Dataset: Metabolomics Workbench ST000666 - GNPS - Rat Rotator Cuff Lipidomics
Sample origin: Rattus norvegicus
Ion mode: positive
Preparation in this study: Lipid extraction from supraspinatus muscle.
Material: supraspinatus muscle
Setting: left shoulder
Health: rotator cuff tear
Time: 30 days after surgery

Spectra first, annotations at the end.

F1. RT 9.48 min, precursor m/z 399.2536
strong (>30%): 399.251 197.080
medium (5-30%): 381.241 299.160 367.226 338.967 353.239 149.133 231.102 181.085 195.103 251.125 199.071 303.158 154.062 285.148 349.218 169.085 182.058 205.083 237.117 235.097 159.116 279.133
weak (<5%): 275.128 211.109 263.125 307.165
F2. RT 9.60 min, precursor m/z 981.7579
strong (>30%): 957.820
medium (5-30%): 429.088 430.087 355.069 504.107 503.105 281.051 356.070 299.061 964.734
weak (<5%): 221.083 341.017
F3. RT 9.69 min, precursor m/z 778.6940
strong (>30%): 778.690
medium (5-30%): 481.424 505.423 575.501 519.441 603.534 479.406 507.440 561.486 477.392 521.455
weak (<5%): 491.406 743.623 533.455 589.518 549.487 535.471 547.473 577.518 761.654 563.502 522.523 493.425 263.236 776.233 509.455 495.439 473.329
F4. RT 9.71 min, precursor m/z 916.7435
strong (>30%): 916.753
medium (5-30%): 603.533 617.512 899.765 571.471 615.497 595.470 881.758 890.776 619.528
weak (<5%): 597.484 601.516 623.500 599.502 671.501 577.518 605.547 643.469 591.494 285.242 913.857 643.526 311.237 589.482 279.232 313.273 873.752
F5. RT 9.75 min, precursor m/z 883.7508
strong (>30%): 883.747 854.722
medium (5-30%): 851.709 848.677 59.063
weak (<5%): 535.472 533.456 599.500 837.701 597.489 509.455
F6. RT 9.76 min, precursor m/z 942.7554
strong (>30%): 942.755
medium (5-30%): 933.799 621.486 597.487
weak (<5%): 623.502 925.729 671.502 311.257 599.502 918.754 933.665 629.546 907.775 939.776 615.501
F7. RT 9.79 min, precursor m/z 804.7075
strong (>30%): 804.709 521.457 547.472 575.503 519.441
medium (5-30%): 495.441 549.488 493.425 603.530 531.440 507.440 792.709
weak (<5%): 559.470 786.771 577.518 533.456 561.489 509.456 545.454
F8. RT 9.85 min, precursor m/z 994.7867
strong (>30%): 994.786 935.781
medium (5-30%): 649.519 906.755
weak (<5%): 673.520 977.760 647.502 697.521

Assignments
F1 (399.2536): Ion formula C25H35O4+; adduct and structure open.
Ranked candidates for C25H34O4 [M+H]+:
  COC1=C(OC)C(=O)C(CCCCCCCCCCc2ccccc2)=C(C)C1=O: 0.47
  none of these: 0.53
F2 (981.7579): No annotation.
F3 (778.6940): Lipid: TG 45:2 (C48H88O6, [M+NH4]+). Only the total of carbons and double bonds is known.
F4 (916.7435): triacylglycerol; TG 56:10; C59H94O6; [M+NH4]+.
F5 (883.7508): Ion formula C55H99N2O6+; adduct and structure open. Another ion of the same compound would help confirm this. Estimated probability 0.93.
F6 (942.7554): triacylglycerol; TG 58:11; C61H96O6; [M+NH4]+. Only the total of carbons and double bonds is known.
F7 (804.7075): [M+NH4]+ of TG 47:3, C50H90O6 (rule-based lipid annotation). Sum composition; the individual chains are not resolved.
F8 (994.7867): Ion formula probably C65H104NO6+.
